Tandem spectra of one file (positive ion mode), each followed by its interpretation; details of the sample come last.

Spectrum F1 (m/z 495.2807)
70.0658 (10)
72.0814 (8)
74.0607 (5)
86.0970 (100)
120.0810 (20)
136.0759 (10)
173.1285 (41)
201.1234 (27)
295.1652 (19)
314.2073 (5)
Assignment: Ion C24H39N4O7+, likely [M+H]+ of C24H38N4O7; structure open. Likely class: Polypeptides. tR 8.1 min.
Structure candidates for C24H38N4O7 [M+H]+, most likely first: CCC(C)C(NC(=O)C(N)CO)C(=O)NC(C(=O)NC(Cc1ccc(O)cc1)C(=O)O)C(C)CC (in silico), p=6%; CCC(C)C(NC(=O)C(N)CO)C(=O)NC(CC(C)C)C(=O)NC(Cc1ccc(O)cc1)C(=O)O (in silico), p=4%; other, p=90%
Fragment ions: m/z 70.0658 C4H8N+; m/z 72.0814 C4H10N+; m/z 74.0607 C3H8NO+; m/z 86.0970 C5H12N+; m/z 120.0810 C8H10N+; m/z 136.0759 C8H10NO+; m/z 173.1285 C8H17N2O2+; m/z 201.1234 C9H17N2O3+; m/z 295.1652 C15H23N2O4+; m/z 314.2073 C15H28N3O4+

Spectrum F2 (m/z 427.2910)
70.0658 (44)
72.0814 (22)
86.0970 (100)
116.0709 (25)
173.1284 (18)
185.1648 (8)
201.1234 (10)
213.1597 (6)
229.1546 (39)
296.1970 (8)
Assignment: Ion C21H39N4O5+, likely [M+H]+ of C21H38N4O5; structure open. tR 8.1 min.
Fragment ions: m/z 70.0658 C4H8N+; m/z 72.0814 C4H10N+; m/z 86.0970 C5H12N+; m/z 116.0709 C5H10NO2+; m/z 173.1284 C8H17N2O2+; m/z 185.1648 C10H21N2O+; m/z 201.1234 C9H17N2O3+; m/z 213.1597 C11H21N2O2+; m/z 229.1546 C11H21N2O3+; m/z 296.1970 C15H26N3O3+

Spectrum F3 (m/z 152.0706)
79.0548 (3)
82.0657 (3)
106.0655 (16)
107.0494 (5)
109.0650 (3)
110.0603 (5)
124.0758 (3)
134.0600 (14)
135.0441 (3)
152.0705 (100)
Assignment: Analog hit: 3,4-dihydroxyphenylglycol | OCC(O)c1ccc(O)c(O)c1 | [M+H-H2O]+ | delta -0.9840 | +HN -O. 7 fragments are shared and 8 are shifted. Ion formula C8H10NO2+. The formula is firmer than the structure. tR 8.1 min.
Fragment ions: m/z 79.0548 C6H7+ (loss of C2H3NO2); m/z 82.0657 C5H8N+ (loss of C3H2O2); m/z 106.0655 C7H8N+ (loss of CH2O2); m/z 107.0494 C7H7O+ (loss of CH3NO); m/z 110.0603 C6H8NO+ (loss of C2H2O); m/z 124.0758 C7H10NO+ (loss of CO); m/z 134.0600 C8H8NO+ (loss of H2O); m/z 135.0441 C8H7O2+ (loss of NH3); m/z 152.0705 precursor

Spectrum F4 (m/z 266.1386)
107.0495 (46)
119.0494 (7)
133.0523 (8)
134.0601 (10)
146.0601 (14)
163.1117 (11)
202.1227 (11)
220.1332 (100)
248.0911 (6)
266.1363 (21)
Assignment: Ion formula C14H20NO4+; adduct and structure open. Likely class: Organooxygen compounds. tR 8.1 min.
Fragment ions: m/z 107.0495 C7H7O+; m/z 119.0494 C8H7O+; m/z 134.0601 C8H8NO+; m/z 146.0601 C9H8NO+; m/z 163.1117 C11H15O+; m/z 202.1227 C13H16NO+ (loss of CH2O2 + H2O); m/z 220.1332 C13H18NO2+ (loss of CH2O2); m/z 266.1363 precursor

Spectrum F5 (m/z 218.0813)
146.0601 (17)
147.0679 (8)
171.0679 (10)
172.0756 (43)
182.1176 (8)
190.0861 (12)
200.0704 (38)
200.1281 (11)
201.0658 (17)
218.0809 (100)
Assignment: Ion C12H12NO3+, likely [M+H]+ of C12H11NO3; structure open. tR 8.1 min.
Fragment ions: m/z 146.0601 C9H8NO+ (loss of C3H4O2); m/z 147.0679 C9H9NO+•; m/z 171.0679 C11H9NO+•; m/z 172.0756 C11H10NO+ (loss of CH2O2); m/z 190.0861 C11H12NO2+ (loss of CO); m/z 200.0704 C12H10NO2+ (loss of H2O); m/z 218.0809 precursor

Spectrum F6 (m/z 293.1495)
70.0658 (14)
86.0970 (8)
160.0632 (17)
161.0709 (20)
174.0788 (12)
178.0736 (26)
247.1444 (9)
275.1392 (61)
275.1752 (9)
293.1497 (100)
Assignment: Ion C15H21N2O4+, likely [M+H]+ of C15H20N2O4; structure open. tR 8.1 min.
Fragment ions: m/z 70.0658 C4H8N+; m/z 86.0970 C5H12N+; m/z 160.0632 C9H8N2O+•; m/z 161.0709 C9H9N2O+; m/z 174.0788 C10H10N2O+•; m/z 178.0736 C9H10N2O2+•; m/z 247.1444 C14H19N2O2+ (loss of CH2O2); m/z 275.1392 C15H19N2O3+ (loss of H2O); m/z 293.1497 precursor

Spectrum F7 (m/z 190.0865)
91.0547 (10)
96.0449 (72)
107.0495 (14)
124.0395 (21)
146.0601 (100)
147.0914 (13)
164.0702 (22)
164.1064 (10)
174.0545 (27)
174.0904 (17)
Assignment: Ion formula C11H12NO2+; adduct and structure open. tR 8.1 min.
Fragment ions: m/z 91.0547 C7H7+ (loss of C4H5NO2); m/z 96.0449 C5H6NO+ (loss of C6H6O); m/z 107.0495 C7H7O+ (loss of C4H5NO); m/z 124.0395 C6H6NO2+ (loss of C5H6); m/z 146.0601 C9H8NO+ (loss of C2H4O); m/z 164.0702 C9H10NO2+ (loss of C2H2); m/z 174.0545 C10H8NO2+ (loss of CH4)

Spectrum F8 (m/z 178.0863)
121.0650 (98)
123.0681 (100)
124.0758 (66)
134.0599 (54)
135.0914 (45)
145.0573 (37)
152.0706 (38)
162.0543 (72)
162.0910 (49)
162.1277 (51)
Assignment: Ion formula C10H12NO2+; adduct and structure open. tR 8.2 min.
Fragment ions: m/z 121.0650 C8H9O+ (loss of C2H3NO); m/z 123.0681 C7H9NO+•; m/z 124.0758 C7H10NO+ (loss of C3H2O); m/z 134.0599 C8H8NO+ (loss of C2H4O); m/z 152.0706 C8H10NO2+ (loss of C2H2); m/z 162.0543 C9H8NO2+ (loss of CH4)

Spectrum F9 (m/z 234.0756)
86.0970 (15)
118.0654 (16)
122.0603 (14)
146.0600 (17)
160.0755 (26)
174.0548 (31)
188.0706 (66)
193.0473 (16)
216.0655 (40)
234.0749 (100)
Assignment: No annotation. tR 8.2 min.

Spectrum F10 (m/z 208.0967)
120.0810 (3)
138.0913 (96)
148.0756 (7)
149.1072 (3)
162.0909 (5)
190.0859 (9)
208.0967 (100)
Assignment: Ion formula C11H14NO3+; adduct and structure open. tR 8.3 min.
Fragment ions: m/z 138.0913 C8H12NO+ (loss of C3H2O2); m/z 148.0756 C9H10NO+ (loss of C2H4O2); m/z 162.0909 C10H12NO+ (loss of CH2O2); m/z 190.0859 C11H12NO2+ (loss of H2O); m/z 208.0967 precursor

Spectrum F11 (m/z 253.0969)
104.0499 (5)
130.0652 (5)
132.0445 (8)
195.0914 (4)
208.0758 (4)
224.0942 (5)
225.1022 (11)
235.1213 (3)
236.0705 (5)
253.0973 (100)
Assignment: Ion C15H13N2O2+, likely [M+H]+ of C15H12N2O2; structure open. tR 8.3 min.
Fragment ions: m/z 104.0499 C7H6N+; m/z 130.0652 C9H8N+; m/z 132.0445 C8H6NO+; m/z 195.0914 C13H11N2+ (loss of C2H2O2); m/z 208.0758 C14H10NO+ (loss of CH3NO); m/z 224.0942 C14H12N2O+•; m/z 225.1022 C14H13N2O+ (loss of CO); m/z 236.0705 C15H10NO2+ (loss of NH3); m/z 253.0973 precursor

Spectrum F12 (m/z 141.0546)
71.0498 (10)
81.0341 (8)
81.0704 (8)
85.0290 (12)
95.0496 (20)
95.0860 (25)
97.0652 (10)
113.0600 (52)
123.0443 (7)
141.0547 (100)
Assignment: Ion formula C7H9O3+; adduct and structure open. tR 8.3 min.
Fragment ions: m/z 71.0498 C4H7O+ (loss of C3H2O2); m/z 81.0341 C5H5O+ (loss of C2H4O2); m/z 85.0290 C4H5O2+ (loss of C3H4O); m/z 95.0496 C6H7O+ (loss of CH2O2); m/z 97.0652 C6H9O+ (loss of CO2); m/z 113.0600 C6H9O2+ (loss of CO); m/z 123.0443 C7H7O2+ (loss of H2O); m/z 141.0547 precursor

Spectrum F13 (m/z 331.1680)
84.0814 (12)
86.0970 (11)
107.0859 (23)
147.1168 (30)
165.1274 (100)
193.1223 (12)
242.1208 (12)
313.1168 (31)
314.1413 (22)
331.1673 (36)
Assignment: Ion formula C15H27N2O4S+; adduct and structure open. tR 8.3 min.
Fragment ions: m/z 84.0814 C5H10N+; m/z 86.0970 C5H12N+; m/z 107.0859 C8H11+; m/z 147.1168 C11H15+; m/z 165.1274 C11H17O+; m/z 193.1223 C12H17O2+; m/z 242.1208 C12H20NO2S+ (loss of C3H7NO2); m/z 331.1673 precursor

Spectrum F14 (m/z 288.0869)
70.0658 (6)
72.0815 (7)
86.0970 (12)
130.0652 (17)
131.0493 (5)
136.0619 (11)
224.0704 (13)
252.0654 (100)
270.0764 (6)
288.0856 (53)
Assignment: Ion formula C15H14NO5+; adduct and structure open. tR 8.3 min.
Fragment ions: m/z 70.0658 C4H8N+; m/z 130.0652 C9H8N+; m/z 131.0493 C9H7O+; m/z 224.0704 C14H10NO2+ (loss of CH2O2 + H2O); m/z 252.0654 C15H10NO3+ (loss of 2 H2O); m/z 270.0764 C15H12NO4+ (loss of H2O); m/z 288.0856 precursor

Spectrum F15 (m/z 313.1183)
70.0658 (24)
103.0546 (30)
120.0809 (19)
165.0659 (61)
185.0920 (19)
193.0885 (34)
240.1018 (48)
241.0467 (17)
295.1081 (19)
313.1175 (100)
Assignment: Ion formula probably C17H17N2O4+. tR 8.3 min.
Fragment ions: m/z 70.0658 C4H8N+; m/z 103.0546 C8H7+; m/z 120.0809 C8H10N+; m/z 165.0659 C8H9N2O2+; m/z 193.0885 C14H11N+•; m/z 240.1018 C15H14NO2+ (loss of C2H3NO2); m/z 295.1081 C17H15N2O3+ (loss of H2O); m/z 313.1175 precursor

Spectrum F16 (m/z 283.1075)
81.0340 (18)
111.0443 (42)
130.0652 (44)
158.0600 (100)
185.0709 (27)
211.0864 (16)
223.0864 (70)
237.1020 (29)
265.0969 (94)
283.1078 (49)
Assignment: Ion C16H15N2O3+, likely [M+H]+ of C16H14N2O3; structure open. tR 8.4 min.
Fragment ions: m/z 81.0340 C5H5O+; m/z 111.0443 C6H7O2+; m/z 130.0652 C9H8N+; m/z 158.0600 C10H8NO+; m/z 185.0709 C11H9N2O+ (loss of C5H6O2); m/z 211.0864 C13H11N2O+ (loss of C3H4O2); m/z 223.0864 C14H11N2O+ (loss of C2H4O2); m/z 237.1020 C15H13N2O+ (loss of CH2O2); m/z 265.0969 C16H13N2O2+ (loss of H2O); m/z 283.1078 precursor

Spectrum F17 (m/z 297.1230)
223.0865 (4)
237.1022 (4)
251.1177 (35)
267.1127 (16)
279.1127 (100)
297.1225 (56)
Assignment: Ion C17H17N2O3+, likely [M+H]+ of C17H16N2O3; structure open. tR 8.4 min.
Fragment ions: m/z 237.1022 C15H13N2O+ (loss of C2H4O2); m/z 251.1177 C16H15N2O+ (loss of CH2O2); m/z 267.1127 C16H15N2O2+ (loss of CH2O); m/z 279.1127 C17H15N2O2+ (loss of H2O); m/z 297.1225 precursor

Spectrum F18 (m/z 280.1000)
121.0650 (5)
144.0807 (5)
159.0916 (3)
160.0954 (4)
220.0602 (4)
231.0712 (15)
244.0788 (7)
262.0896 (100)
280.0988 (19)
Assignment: Ion formula probably C14H18NO3S+. tR 8.4 min.
Fragment ions: m/z 121.0650 C8H9O+; m/z 144.0807 C10H10N+; m/z 231.0712 C13H13NOS+•; m/z 244.0788 C14H14NOS+ (loss of 2 H2O); m/z 262.0896 C14H16NO2S+ (loss of H2O); m/z 280.0988 precursor

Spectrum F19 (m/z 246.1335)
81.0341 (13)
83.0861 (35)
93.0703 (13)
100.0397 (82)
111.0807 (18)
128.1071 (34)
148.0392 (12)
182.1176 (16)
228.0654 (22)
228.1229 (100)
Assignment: Ion C11H20NO5+, likely [M+H]+ of C11H19NO5; structure open. Likely class: Fatty Acyls. tR 8.4 min.
Structure candidates for C11H19NO5 [M+H]+, most likely first: O=C(O)CCCCCCNC(=O)CCC(=O)O (in silico), p=14%; 6-(3-carboxypropanoylamino)-2-methylhexanoic acid, CC(CCCCNC(=O)CCC(=O)O)C(=O)O, p=5%; other, p=81%
Fragment ions: m/z 81.0341 C5H5O+; m/z 83.0861 C6H11+; m/z 93.0703 C7H9+; m/z 100.0397 C4H6NO2+; m/z 111.0807 C7H11O+; m/z 128.1071 C7H14NO+; m/z 148.0392 C8H6NO2+ (loss of C3H14O3); m/z 182.1176 C10H16NO2+ (loss of CH2O2 + H2O); m/z 228.1229 C11H18NO4+ (loss of H2O)

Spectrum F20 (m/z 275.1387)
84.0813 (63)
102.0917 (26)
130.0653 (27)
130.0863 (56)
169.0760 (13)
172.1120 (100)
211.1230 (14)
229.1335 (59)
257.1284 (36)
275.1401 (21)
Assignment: Ion C15H19N2O3+, likely [M+H]+ of C15H18N2O3; structure open. tR 8.4 min.
Structure candidates for C15H18N2O3 [M+H]+, most likely first: CC(C)C(NCC(=O)c1c[nH]c2ccccc12)C(=O)O (in silico), p=12%; other, p=88%
Fragment ions: m/z 84.0813 C5H10N+; m/z 102.0917 C5H12NO+; m/z 130.0653 C9H8N+; m/z 130.0863 C6H12NO2+; m/z 169.0760 C11H9N2+; m/z 172.1120 C12H14N+; m/z 211.1230 C14H15N2+ (loss of CH2O2 + H2O); m/z 229.1335 C14H17N2O+ (loss of CH2O2); m/z 257.1284 C15H17N2O2+ (loss of H2O); m/z 275.1401 precursor

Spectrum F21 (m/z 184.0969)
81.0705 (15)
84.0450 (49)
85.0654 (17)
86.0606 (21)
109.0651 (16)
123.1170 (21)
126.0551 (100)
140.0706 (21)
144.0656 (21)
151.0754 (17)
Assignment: Ion formula C9H14NO3+; adduct and structure open. Another ion of the same compound would help confirm this. tR 8.4 min.
Fragment ions: m/z 81.0705 C6H9+; m/z 84.0450 C4H6NO+; m/z 85.0654 C5H9O+ (loss of C4H5NO2); m/z 86.0606 C4H8NO+ (loss of C5H6O2); m/z 109.0651 C7H9O+ (loss of C2H5NO2); m/z 126.0551 C6H8NO2+ (loss of C3H6O); m/z 140.0706 C7H10NO2+ (loss of C2H4O); m/z 144.0656 C6H10NO3+ (loss of C3H4)

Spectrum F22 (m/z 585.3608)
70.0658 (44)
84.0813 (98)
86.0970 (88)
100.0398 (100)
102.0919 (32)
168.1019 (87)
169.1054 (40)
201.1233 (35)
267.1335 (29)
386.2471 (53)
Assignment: Formula C27H48N6O8, ion [M+H]+. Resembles dehydroxynocardamine (C1(=O)CCC(=O)NCCCCCN(O)C(=O)CCC(=O)NCCCCCNC(=O)CCC(=O)NCCCCCN1O) but not peak for peak; possibly an isomer. Compound class: Phenylpropanoids and polyketides / Macrolactams. tR 8.5 min.
Fragment ions: m/z 84.0813 C5H10N+; m/z 86.0970 C5H12N+; m/z 100.0398 C4H6NO2+; m/z 102.0919 C5H12NO+; m/z 168.1019 C9H14NO2+; m/z 201.1233 C9H17N2O3+; m/z 267.1335 C13H19N2O4+

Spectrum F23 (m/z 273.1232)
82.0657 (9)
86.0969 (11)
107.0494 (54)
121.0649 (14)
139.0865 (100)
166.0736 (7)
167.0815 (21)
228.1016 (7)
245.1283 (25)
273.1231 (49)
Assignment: Ion C15H17N2O3+, likely [M+H]+ of C15H16N2O3; structure open. tR 8.5 min.
Structure candidates for C15H16N2O3 [M+H]+, most likely first: O=C1NC(Cc2ccc(O)cc2)C(=O)N2CCCC=C12 (in silico), p=8%; CN1C(=O)C2CCCN2C(=O)C1=Cc1ccc(O)cc1, p=4%; other, p=88%
Fragment ions: m/z 82.0657 C5H8N+; m/z 86.0969 C5H12N+; m/z 107.0494 C7H7O+; m/z 121.0649 C8H9O+; m/z 139.0865 C7H11N2O+; m/z 167.0815 C8H11N2O2+; m/z 228.1016 C14H14NO2+ (loss of CH3NO); m/z 245.1283 C14H17N2O2+ (loss of CO); m/z 273.1231 precursor

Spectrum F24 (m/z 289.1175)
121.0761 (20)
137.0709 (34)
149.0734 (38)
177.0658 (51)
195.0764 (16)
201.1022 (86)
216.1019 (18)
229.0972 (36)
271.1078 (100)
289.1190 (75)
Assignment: Ion C15H17N2O4+, likely [M+H]+ of C15H16N2O4; structure open. tR 8.5 min.
Fragment ions: m/z 121.0761 C7H9N2+; m/z 137.0709 C7H9N2O+; m/z 177.0658 C9H9N2O2+; m/z 195.0764 C9H11N2O3+ (loss of C6H6O); m/z 201.1022 C12H13N2O+ (loss of C3H4O3); m/z 216.1019 C13H14NO2+ (loss of C2H3NO2); m/z 229.0972 C13H13N2O2+ (loss of C2H4O2); m/z 271.1078 C15H15N2O3+ (loss of H2O); m/z 289.1190 precursor

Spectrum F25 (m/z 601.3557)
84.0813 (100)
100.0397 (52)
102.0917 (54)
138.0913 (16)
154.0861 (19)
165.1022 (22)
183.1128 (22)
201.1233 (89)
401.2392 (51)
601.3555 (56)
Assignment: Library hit: deferrioxamine E; C27H48N6O9; [M+H]+; C1CCNC(=O)CCC(=O)N(O)CCCCCNC(=O)CCC(=O)N(O)CCCCCNC(=O)CCC(=O)N(O)CC1. Class: Phenylpropanoids and polyketides / Macrolactams. tR 8.5 min.
Fragment ions: m/z 84.0813 C5H10N+; m/z 100.0397 C4H6NO2+; m/z 102.0917 C5H12NO+; m/z 138.0913 C8H12NO+; m/z 154.0861 C8H12NO2+; m/z 165.1022 C9H13N2O+; m/z 183.1128 C9H15N2O2+; m/z 201.1233 C9H17N2O3+; m/z 401.2392 C18H33N4O6+; m/z 601.3555 precursor

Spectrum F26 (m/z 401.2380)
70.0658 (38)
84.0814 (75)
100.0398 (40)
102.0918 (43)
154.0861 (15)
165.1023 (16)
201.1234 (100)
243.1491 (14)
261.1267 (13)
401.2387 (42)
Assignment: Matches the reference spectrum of Bisucaberin. Formula C18H32N4O6, ion [M+H]+, structure O=C1CCC(=O)N(O)CCCCCNC(=O)CCC(=O)N(O)CCCCCN1. Belongs to Macrolactams. Co-elutes with F25, which gives this ion as a fragment: possibly formed in the source. tR 8.5 min.
Fragment ions: m/z 70.0658 C4H8N+; m/z 84.0814 C5H10N+; m/z 100.0398 C4H6NO2+; m/z 102.0918 C5H12NO+; m/z 154.0861 C8H12NO2+; m/z 165.1023 C9H13N2O+; m/z 201.1234 C9H17N2O3+; m/z 243.1491 C15H19N2O+; m/z 401.2387 precursor

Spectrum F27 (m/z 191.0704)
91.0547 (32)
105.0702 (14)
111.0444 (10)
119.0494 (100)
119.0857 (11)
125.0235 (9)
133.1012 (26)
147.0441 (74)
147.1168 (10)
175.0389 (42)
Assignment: Ion formula C11H11O3+; adduct and structure open. tR 8.5 min.
Fragment ions: m/z 91.0547 C7H7+; m/z 105.0702 C8H9+ (loss of C3H2O3); m/z 111.0444 C6H7O2+ (loss of C5H4O); m/z 119.0494 C8H7O+ (loss of C3H4O2); m/z 119.0857 C9H11+ (loss of C2O3); m/z 125.0235 C6H5O3+ (loss of C5H6); m/z 147.0441 C9H7O2+ (loss of C2H4O); m/z 175.0389 C10H7O3+ (loss of CH4)

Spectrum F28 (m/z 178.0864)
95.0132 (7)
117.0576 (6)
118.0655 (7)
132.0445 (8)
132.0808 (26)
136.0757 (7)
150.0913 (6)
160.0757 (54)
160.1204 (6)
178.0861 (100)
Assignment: Ion formula C10H12NO2+; adduct and structure open. tR 8.6 min.
Fragment ions: m/z 95.0132 C5H3O2+ (loss of C5H9N); m/z 117.0576 C8H7N+•; m/z 118.0655 C8H8N+ (loss of C2H4O2); m/z 132.0445 C8H6NO+ (loss of C2H6O); m/z 132.0808 C9H10N+ (loss of CH2O2); m/z 136.0757 C8H10NO+ (loss of C2H2O); m/z 150.0913 C9H12NO+ (loss of CO); m/z 160.0757 C10H10NO+ (loss of H2O); m/z 178.0861 precursor

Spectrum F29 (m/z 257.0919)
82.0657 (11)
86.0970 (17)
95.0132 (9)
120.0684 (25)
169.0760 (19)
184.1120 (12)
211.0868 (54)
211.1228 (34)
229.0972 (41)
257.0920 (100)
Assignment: Ion formula C14H13N2O3+; adduct and structure open. tR 8.6 min.
Fragment ions: m/z 82.0657 C5H8N+; m/z 95.0132 C5H3O2+; m/z 120.0684 C7H8N2+•; m/z 169.0760 C11H9N2+ (loss of C3H4O3); m/z 211.0868 C13H11N2O+ (loss of CH2O2); m/z 229.0972 C13H13N2O2+ (loss of CO); m/z 257.0920 precursor

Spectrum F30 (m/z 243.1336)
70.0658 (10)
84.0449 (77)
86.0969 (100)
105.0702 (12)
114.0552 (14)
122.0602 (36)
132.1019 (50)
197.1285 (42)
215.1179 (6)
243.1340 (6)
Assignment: Ion formula C11H19N2O4+; adduct and structure open. Likely class: Carboxylic acids and derivatives. tR 8.6 min.
Fragment ions: m/z 70.0658 C4H8N+; m/z 84.0449 C4H6NO+; m/z 86.0969 C5H12N+; m/z 105.0702 C8H9+; m/z 114.0552 C5H8NO2+; m/z 122.0602 C7H8NO+; m/z 132.1019 C6H14NO2+; m/z 197.1285 C10H17N2O2+ (loss of CH2O2); m/z 243.1340 precursor

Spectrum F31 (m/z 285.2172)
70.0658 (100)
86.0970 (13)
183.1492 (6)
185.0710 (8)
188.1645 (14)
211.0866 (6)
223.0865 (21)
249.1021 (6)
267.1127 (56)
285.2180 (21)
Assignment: No annotation. tR 8.7 min.

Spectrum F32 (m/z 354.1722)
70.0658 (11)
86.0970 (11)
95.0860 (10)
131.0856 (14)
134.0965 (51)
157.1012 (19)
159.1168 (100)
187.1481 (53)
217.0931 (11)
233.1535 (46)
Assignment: Ion C18H28NO4S+, likely [M+H]+ of C18H27NO4S; structure open. tR 8.8 min.
Fragment ions: m/z 70.0658 C4H8N+; m/z 86.0970 C5H12N+; m/z 95.0860 C7H11+; m/z 131.0856 C10H11+; m/z 134.0965 C9H12N+; m/z 157.1012 C12H13+; m/z 159.1168 C12H15+; m/z 187.1481 C14H19+; m/z 217.0931 C13H15NS+•; m/z 233.1535 C15H21O2+

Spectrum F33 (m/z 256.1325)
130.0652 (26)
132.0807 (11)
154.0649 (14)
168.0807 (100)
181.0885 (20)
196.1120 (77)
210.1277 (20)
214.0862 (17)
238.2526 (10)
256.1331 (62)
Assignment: Ion formula C16H18NO2+; adduct and structure open. tR 8.8 min.
Fragment ions: m/z 130.0652 C9H8N+; m/z 132.0807 C9H10N+; m/z 154.0649 C11H8N+; m/z 168.0807 C12H10N+ (loss of C4H8O2); m/z 181.0885 C13H11N+•; m/z 196.1120 C14H14N+ (loss of C2H4O2); m/z 210.1277 C15H16N+ (loss of CH2O2); m/z 214.0862 C13H12NO2+ (loss of C3H6); m/z 256.1331 precursor

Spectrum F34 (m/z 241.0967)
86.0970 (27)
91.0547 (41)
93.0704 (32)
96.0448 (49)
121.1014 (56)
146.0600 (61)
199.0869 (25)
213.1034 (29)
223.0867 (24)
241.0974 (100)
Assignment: Ion C14H13N2O2+; neutral C14H12N2O2, RDBE 10; structure open. tR 8.9 min.
Fragment ions: m/z 91.0547 C7H7+; m/z 93.0704 C7H9+; m/z 96.0448 C5H6NO+; m/z 146.0600 C9H8NO+ (loss of C5H5NO); m/z 199.0869 C12H11N2O+ (loss of C2H2O); m/z 213.1034 C13H13N2O+ (loss of CO); m/z 223.0867 C14H11N2O+ (loss of H2O); m/z 241.0974 precursor

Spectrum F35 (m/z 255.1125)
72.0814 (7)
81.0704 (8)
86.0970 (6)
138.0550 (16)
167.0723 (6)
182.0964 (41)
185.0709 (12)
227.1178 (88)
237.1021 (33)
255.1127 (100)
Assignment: Ion C15H15N2O2+, likely [M+H]+ of C15H14N2O2; structure open. tR 8.9 min.
Structure candidates for C15H14N2O2 [M+H]+, most likely first: 1-propan-2-yl-9H-pyrido[3,4-b]indole-3-carboxylic acid, CC(C)c1nc(C(=O)O)cc2c1[nH]c1ccccc12, p=26%; 1-propyl-9H-pyrido[3,4-b]indole-3-carboxylic acid, CCCc1nc(C(=O)O)cc2c1[nH]c1ccccc12, p=4%; other, p=70%
Fragment ions: m/z 81.0704 C6H9+; m/z 138.0550 C7H8NO2+; m/z 182.0964 C13H12N+ (loss of C2H3NO2); m/z 185.0709 C11H9N2O+ (loss of C4H6O); m/z 227.1178 C14H15N2O+ (loss of CO); m/z 237.1021 C15H13N2O+ (loss of H2O); m/z 255.1127 precursor

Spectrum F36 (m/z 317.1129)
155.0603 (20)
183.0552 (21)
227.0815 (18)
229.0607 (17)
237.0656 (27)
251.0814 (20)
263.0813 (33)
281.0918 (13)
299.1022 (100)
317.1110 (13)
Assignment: Ion C16H17N2O5+, likely [M+H]+ of C16H16N2O5; structure open. tR 8.9 min.
Fragment ions: m/z 155.0603 C10H7N2+; m/z 183.0552 C11H7N2O+; m/z 227.0815 C13H11N2O2+ (loss of C3H6O3); m/z 229.0607 C12H9N2O3+ (loss of C4H8O2); m/z 237.0656 C14H9N2O2+ (loss of C2H8O3); m/z 251.0814 C15H11N2O2+ (loss of CH6O3); m/z 263.0813 C16H11N2O2+ (loss of 3 H2O); m/z 281.0918 C16H13N2O3+ (loss of 2 H2O); m/z 299.1022 C16H15N2O4+ (loss of H2O); m/z 317.1110 precursor

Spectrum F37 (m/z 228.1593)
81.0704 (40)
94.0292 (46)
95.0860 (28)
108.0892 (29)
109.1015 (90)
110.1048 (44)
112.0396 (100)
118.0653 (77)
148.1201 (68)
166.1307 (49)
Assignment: Ion formula C12H22NO3+; adduct and structure open. tR 8.9 min.
Fragment ions: m/z 81.0704 C6H9+; m/z 94.0292 C5H4NO+; m/z 95.0860 C7H11+; m/z 109.1015 C8H13+; m/z 112.0396 C5H6NO2+; m/z 118.0653 C8H8N+

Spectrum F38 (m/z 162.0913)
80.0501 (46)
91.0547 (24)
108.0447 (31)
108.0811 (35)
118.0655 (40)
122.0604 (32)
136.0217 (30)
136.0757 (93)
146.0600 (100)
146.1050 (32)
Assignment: Ion formula C10H12NO+; adduct and structure open. tR 9.0 min.
Fragment ions: m/z 80.0501 C5H6N+ (loss of C5H6O); m/z 91.0547 C7H7+ (loss of C3H5NO); m/z 108.0447 C6H6NO+ (loss of C4H6); m/z 108.0811 C7H10N+ (loss of C3H2O); m/z 118.0655 C8H8N+ (loss of C2H4O); m/z 122.0604 C7H8NO+ (loss of C3H4); m/z 136.0757 C8H10NO+ (loss of C2H2); m/z 146.0600 C9H8NO+ (loss of CH4)

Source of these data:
MS platform: Q Exactive
Run details: run type: medium control; medium: modified MYM agar; extract: ethyl acetate
Title: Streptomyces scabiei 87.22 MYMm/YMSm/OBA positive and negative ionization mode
